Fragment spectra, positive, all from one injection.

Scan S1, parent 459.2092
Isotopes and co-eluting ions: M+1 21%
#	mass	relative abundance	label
1	459.2026	3
2	427.1962	3
3	379.1630	3
4	344.1835	10
5	344.1419	22
6	328.1626	4
7	327.0893	4
8	326.1706	12	C15H24N3O5+
9	316.1485	19
10	298.1403	4
11	243.1337	5	C11H19N2O4+
12	231.0614	25	C8H11N2O6+
13	229.1548	81	C11H21N2O3+
14	229.0937	4	C8H13N4O4+
15	217.1183	11	C9H17N2O4+
16	215.1389	14	C10H19N2O3+
17	210.8219	5
18	203.0672	6	C7H11N2O5+
19	197.1288	4	C10H17N2O2+
20	185.0557	11	C7H9N2O4+
21	158.0457	8	C6H8NO4+
22	147.1130	3
23	136.0762	3
24	130.0504	5	C5H8NO3+
25	129.1021	11	C6H13N2O+
26	128.1071	8	C7H14NO+
27	116.0706	64	C5H10NO2+
28	110.0715	6	C5H8N3+
29	102.0553	5	C4H8NO2+
30	88.0399	5	C3H6NO2+
31	86.0969	100	C5H12N+
32	84.0812	22	C5H10N+
33	84.0449	5	C4H6NO+
34	74.0600	11	C3H8NO+
35	72.0810	12	C4H10N+
36	70.0652	69	C4H8N+
Identity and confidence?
Ion C19H31N4O9+, likely [M+H]+ of C19H30N4O9; structure open. (p = 0.94). tR 392 s. Collision energy 30.
Ranked candidates for C19H30N4O9 [M+H]+: CC(C)CC(NC(=O)C(CC(=O)O)NC(=O)C(N)CC(=O)O)C(=O)N1CCCC1C(=O)O (in silico), p=0.05; CCC(C)C(NC(=O)C(CC(=O)O)NC(=O)C(N)CC(=O)O)C(=O)N1CCCC1C(=O)O (in silico), p=0.05; not listed, p=0.90

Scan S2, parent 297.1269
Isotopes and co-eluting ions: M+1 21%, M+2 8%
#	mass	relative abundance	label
1	266.9541	2
2	251.1458	5
3	251.1204	2
4	203.1178	4	C12H15N2O+
5	167.0212	2
6	150.0586	12	C5H12NO2S+
7	148.0964	2
8	136.0395	5
9	130.0865	3	C6H12NO2+
10	129.1022	3
11	126.0550	4
12	120.0808	100	C8H10N+
13	116.0704	3
14	107.0491	2
15	104.0527	3	C4H10NS+
16	96.0445	4
17	86.0968	7	C5H12N+
18	85.0650	2
19	84.0812	12	C5H10N+
20	72.0808	3	C4H10N+
21	70.0651	6	C4H8N+
22	69.0702	2
23	56.0497	2	C3H6N+
Annotation?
Level 3: C14H20N2O3S | [M+H]+ | H-Phe-Met-OH or isomer | CSCCC(NC(=O)C(N)Cc1ccccc1)C(=O)O. tR 393 s. Collision energy 30.

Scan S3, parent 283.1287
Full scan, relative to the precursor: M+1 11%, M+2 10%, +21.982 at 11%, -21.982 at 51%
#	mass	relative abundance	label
1	265.1195	19
2	255.1339	74	C12H19N2O4+
3	247.2413	28
4	241.1189	21	C11H17N2O4+
5	239.1385	49	C12H19N2O3+
6	237.1236	39	C12H17N2O3+
7	219.1140	59
8	211.0531	29
9	197.1290	50	C10H17N2O2+
10	193.1345	29	C11H17N2O+
11	177.1028	26	C10H13N2O+
12	176.1071	75	C11H14NO+
13	150.0918	81	C9H12NO+
14	136.0764	24	C8H10NO+
15	134.0965	100	C9H12N+
16	133.0862	23	C6H13O3+
17	130.0868	22	C6H12NO2+
18	123.0442	28	C7H7O2+
19	120.0810	26	C8H10N+
20	86.0966	92	C5H12N+
21	84.0812	65	C5H10N+
22	83.8848	21
23	72.0807	19	C4H10N+
24	70.0652	44	C4H8N+
25	69.0700	26	C5H9+
Annotation?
Best ion formula, uncertain: C13H19N2O5+. (p = 0.81). tR 392 s. Collision energy 30.

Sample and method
Instrument: Thermo Q Exactive Orbitrap
Run type: pooled QC
Sample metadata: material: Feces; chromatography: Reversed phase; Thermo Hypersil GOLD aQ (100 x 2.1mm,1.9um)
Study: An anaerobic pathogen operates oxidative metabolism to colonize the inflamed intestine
